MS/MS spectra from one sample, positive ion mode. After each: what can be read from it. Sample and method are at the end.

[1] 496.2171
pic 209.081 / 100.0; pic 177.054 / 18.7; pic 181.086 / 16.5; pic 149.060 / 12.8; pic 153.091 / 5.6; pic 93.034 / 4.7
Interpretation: Ion C24H34NO10+, likely [M+NH4]+ of C24H30O10; structure open. Elutes at 258 s.
Peak formulas, by exact mass: 209.081: C11H13O4+; 181.086: C10H13O3+; 177.054: C10H9O3+; 153.091: C9H13O2+; 149.060: C9H9O2+; 93.034: C6H5O+

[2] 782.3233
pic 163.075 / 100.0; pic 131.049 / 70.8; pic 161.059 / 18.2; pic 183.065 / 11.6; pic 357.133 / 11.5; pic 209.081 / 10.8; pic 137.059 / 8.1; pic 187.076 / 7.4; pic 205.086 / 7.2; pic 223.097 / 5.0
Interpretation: Ion C37H52NO17+, likely [M+NH4]+ of C37H48O17; structure open. Elutes at 261 s.
Peak formulas, by exact mass: 357.133: C20H21O6+; 223.097: C12H15O4+; 209.081: C11H13O4+; 205.086: C12H13O3+; 187.076: C12H11O2+; 183.065: C9H11O4+; 163.075: C10H11O2+; 161.059: C10H9O2+; 137.059: C8H9O2+; 131.049: C9H7O+

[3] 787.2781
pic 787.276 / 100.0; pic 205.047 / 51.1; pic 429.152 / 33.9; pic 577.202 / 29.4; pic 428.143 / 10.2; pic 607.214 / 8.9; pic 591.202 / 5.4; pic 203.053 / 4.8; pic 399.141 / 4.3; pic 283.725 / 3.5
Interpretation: Ion C37H48NaO17+, likely [M+Na]+ of C37H48O17; structure open. Elutes at 262 s.
Peak formulas, by exact mass: 787.276: precursor; 607.214: C31H36NaO11+; 429.152: C21H26NaO8+; 428.143: C21H25NaO8+•; 399.141: C20H24NaO7+; 205.047: C9H10NaO4+; 203.053: C6H12NaO6+

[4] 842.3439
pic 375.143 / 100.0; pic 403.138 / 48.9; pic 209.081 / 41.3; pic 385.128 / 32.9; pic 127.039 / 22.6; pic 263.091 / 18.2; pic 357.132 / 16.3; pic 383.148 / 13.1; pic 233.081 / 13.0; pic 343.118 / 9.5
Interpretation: Ion C39H56NO19+, likely [M+NH4]+ of C39H52O19; structure open. Elutes at 263 s.
Peak formulas, by exact mass: 403.138: C21H23O8+; 385.128: C21H21O7+; 383.148: C22H23O6+; 375.143: C20H23O7+; 357.132: C20H21O6+; 343.118: C19H19O6+; 263.091: C14H15O5+; 233.081: C13H13O4+; 209.081: C11H13O4+; 127.039: C6H7O3+

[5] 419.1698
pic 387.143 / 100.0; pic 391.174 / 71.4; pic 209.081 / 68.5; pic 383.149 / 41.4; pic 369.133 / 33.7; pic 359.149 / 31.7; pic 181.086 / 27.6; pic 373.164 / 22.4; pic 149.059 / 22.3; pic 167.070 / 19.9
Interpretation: Composition C22H27O8+; not identified further. Elutes at 265 s.
Peak formulas, by exact mass: 391.174: C21H27O7+; 387.143: C21H23O7+; 383.149: C22H23O6+; 373.164: C21H25O6+; 369.133: C21H21O6+; 359.149: C20H23O6+; 209.081: C11H13O4+; 181.086: C10H13O3+; 167.070: C9H11O3+; 149.059: C9H9O2+

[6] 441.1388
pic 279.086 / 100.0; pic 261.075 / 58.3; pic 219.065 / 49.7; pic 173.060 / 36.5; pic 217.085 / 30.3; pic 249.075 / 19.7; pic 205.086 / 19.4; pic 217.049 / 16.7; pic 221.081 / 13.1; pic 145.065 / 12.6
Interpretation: Composition C20H25O11+; not identified further. Elutes at 266 s.
Peak formulas, by exact mass: 279.086: C14H15O6+; 261.075: C14H13O5+; 249.075: C13H13O5+; 221.081: C12H13O4+; 219.065: C12H11O4+; 217.085: C13H13O3+; 217.049: C12H9O4+; 205.086: C12H13O3+; 173.060: C11H9O2+; 145.065: C10H9O+

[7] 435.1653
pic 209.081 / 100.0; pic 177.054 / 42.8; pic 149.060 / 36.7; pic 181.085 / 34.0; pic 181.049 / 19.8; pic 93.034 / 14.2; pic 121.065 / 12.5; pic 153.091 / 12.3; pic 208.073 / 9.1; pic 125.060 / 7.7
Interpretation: Ion C22H27O9+, likely [M+H]+ of C22H26O9; structure open. Elutes at 274 s.
Peak formulas, by exact mass: 209.081: C11H13O4+; 181.085: C10H13O3+; 181.049: C9H9O4+; 177.054: C10H9O3+; 153.091: C9H13O2+; 149.060: C9H9O2+; 125.060: C7H9O2+; 121.065: C8H9O+; 93.034: C6H5O+

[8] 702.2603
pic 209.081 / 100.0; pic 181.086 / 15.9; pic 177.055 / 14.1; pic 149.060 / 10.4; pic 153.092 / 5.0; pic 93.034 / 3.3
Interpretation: Ion C31H44NO17+, likely [M+NH4]+ of C31H40O17; structure open. Elutes at 279 s.
Peak formulas, by exact mass: 209.081: C11H13O4+; 181.086: C10H13O3+; 177.055: C10H9O3+; 153.092: C9H13O2+; 149.060: C9H9O2+

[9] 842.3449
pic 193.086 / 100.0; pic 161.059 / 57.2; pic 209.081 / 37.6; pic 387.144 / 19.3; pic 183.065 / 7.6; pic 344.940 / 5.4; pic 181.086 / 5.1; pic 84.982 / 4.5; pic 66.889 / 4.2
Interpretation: Unknown. Elutes at 282 s.

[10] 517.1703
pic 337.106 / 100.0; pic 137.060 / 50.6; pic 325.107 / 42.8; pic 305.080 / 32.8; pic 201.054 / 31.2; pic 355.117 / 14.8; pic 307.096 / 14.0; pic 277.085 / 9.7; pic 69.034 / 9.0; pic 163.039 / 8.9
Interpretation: Composition C26H29O11+; not identified further. Class: 2-arylbenzofuran flavonoids. Elutes at 282 s.
Peak formulas, by exact mass: 355.117: C20H19O6+; 337.106: C20H17O5+; 325.107: C19H17O5+; 307.096: C19H15O4+; 305.080: C19H13O4+; 277.085: C18H13O3+; 201.054: C12H9O3+; 163.039: C9H7O3+; 137.060: C8H9O2+; 69.034: C4H5O+

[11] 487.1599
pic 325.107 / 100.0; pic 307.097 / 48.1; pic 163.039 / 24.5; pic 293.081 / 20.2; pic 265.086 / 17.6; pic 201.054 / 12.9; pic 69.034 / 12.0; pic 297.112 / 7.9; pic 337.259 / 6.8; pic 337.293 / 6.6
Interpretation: Composition C25H27O10+; not identified further. Elutes at 283 s.
Peak formulas, by exact mass: 325.107: C19H17O5+; 307.097: C19H15O4+; 297.112: C18H17O4+; 293.081: C18H13O4+; 265.086: C17H13O3+; 201.054: C12H9O3+; 163.039: C9H7O3+; 69.034: C4H5O+

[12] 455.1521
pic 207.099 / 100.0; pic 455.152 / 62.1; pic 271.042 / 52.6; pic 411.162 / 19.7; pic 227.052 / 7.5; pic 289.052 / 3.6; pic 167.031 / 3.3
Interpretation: Ion C19H28NaO11+, likely [M+Na]+ of C19H28O11; structure open. Elutes at 286 s.
Peak formulas, by exact mass: 455.152: precursor; 411.162: C18H28NaO9+; 271.042: C9H12NaO8+; 227.052: C8H12NaO6+; 207.099: C10H16NaO3+

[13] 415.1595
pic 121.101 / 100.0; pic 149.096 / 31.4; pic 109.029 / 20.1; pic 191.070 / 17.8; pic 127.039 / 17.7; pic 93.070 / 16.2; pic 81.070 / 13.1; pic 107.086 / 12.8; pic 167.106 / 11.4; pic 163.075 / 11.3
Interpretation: Composition C19H27O10+; not identified further. Elutes at 287 s.
Peak formulas, by exact mass: 191.070: C11H11O3+; 167.106: C10H15O2+; 163.075: C10H11O2+; 149.096: C10H13O+; 127.039: C6H7O3+; 121.101: C9H13+; 109.029: C6H5O2+; 107.086: C8H11+; 93.070: C7H9+; 81.070: C6H9+

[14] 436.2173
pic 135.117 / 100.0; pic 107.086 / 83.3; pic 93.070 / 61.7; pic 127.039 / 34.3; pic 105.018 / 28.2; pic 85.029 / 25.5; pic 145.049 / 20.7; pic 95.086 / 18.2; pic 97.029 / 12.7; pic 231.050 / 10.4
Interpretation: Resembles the [M+NH4]+ spectrum of 2-(hydroxymethyl)-6-[4-(hydroxymethyl)-1-propan-2-ylcyclohex-3-en-1-yl]oxyoxane-3,4,5-triol (CC(C)C1(OC2OC(CO)C(O)C(O)C2O)CC=C(CO)CC1, m/z 350.2173); the precursor differs by +C3H2O3. Ion C19H34NO10+, neutral C19H30O10. The scaffold is a hypothesis. Elutes at 288 s.
Peak formulas, by exact mass: 231.050: C9H11O7+; 145.049: C6H9O4+; 135.117: C10H15+; 127.039: C6H7O3+; 107.086: C8H11+; 97.029: C5H5O2+; 95.086: C7H11+; 93.070: C7H9+; 85.029: C4H5O2+

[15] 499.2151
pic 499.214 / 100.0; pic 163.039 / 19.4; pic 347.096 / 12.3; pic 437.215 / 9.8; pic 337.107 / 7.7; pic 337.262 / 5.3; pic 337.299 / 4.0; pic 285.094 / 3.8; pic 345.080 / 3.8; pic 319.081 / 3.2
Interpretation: Not annotated. Elutes at 290 s.

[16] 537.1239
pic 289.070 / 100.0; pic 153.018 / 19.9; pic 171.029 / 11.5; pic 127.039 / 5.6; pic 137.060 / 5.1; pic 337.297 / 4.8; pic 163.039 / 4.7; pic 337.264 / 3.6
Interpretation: Ion C24H25O14+, likely [M+H]+ of C24H24O14; structure open. Class: Flavonoids. Elutes at 291 s.
Peak formulas, by exact mass: 289.070: C15H13O6+; 171.029: C7H7O5+; 163.039: C9H7O3+; 153.018: C7H5O4+; 137.060: C8H9O2+; 127.039: C6H7O3+
Structure candidates for C24H24O14 [M+H]+, most likely first: O=C(O)CC(=O)OCC1OC(Oc2cc(O)c3c(c2)OC(c2ccc(O)c(O)c2)CC3=O)C(O)C(O)C1O (0.45); O=C(O)CC(=O)OCC1OC(Oc2ccc3c(c2O)OC(c2ccc(O)c(O)c2)CC3=O)C(O)C(O)C1O (in silico) (0.05); O=C(O)CC(=O)OCC1OC(Oc2ccc(C3CC(=O)c4c(O)cc(O)cc4O3)cc2O)C(O)C(O)C1O (in silico) (0.03); other (0.47)

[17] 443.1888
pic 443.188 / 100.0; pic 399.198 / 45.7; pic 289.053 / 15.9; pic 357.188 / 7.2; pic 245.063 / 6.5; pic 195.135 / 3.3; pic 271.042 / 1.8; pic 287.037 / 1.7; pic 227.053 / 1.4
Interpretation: Ion C19H32NaO10+, likely [M+Na]+ of C19H32O10; structure open. Elutes at 296 s.
Peak formulas, by exact mass: 443.188: precursor; 399.198: C18H32NaO8+; 357.188: C16H30NaO7+; 289.053: C9H14NaO9+; 245.063: C8H14NaO7+; 195.135: C10H20NaO2+

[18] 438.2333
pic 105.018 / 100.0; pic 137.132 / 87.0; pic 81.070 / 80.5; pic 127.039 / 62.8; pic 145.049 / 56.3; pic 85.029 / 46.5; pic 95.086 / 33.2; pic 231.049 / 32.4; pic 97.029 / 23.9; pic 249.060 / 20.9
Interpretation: Ion C19H36NO10+, likely [M+NH4]+ of C19H32O10; structure open. Elutes at 296 s.
Peak formulas, by exact mass: 249.060: C9H13O8+; 231.049: C9H11O7+; 145.049: C6H9O4+; 137.132: C10H17+; 127.039: C6H7O3+; 105.018: C3H5O4+; 97.029: C5H5O2+; 95.086: C7H11+; 85.029: C4H5O2+; 81.070: C6H9+

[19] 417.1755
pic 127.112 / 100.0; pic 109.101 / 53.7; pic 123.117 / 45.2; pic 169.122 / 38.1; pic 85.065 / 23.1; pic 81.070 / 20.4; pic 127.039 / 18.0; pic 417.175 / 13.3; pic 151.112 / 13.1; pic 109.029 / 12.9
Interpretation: Ion formula probably C19H29O10+. Another ion of the same compound would help confirm this. Elutes at 297 s.
Peak formulas, by exact mass: 417.175: precursor; 169.122: C10H17O2+; 151.112: C10H15O+; 127.112: C8H15O+; 127.039: C6H7O3+; 123.117: C9H15+; 109.101: C8H13+; 109.029: C6H5O2+; 85.065: C5H9O+; 81.070: C6H9+

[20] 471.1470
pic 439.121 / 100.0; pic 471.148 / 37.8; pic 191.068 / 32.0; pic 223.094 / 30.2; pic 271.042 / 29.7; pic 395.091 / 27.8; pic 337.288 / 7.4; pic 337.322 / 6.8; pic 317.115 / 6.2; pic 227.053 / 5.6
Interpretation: Ion C19H28NaO12+, likely [M+Na]+ of C19H28O12; structure open. Elutes at 300 s.
Peak formulas, by exact mass: 471.148: precursor; 439.121: C18H24NaO11+; 271.042: C9H12NaO8+; 227.053: C8H12NaO6+; 223.094: C10H16NaO4+; 191.068: C9H12NaO3+

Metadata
Species: Cymbopogon citratus
Instrument: Orbitrap Fusion
Sample: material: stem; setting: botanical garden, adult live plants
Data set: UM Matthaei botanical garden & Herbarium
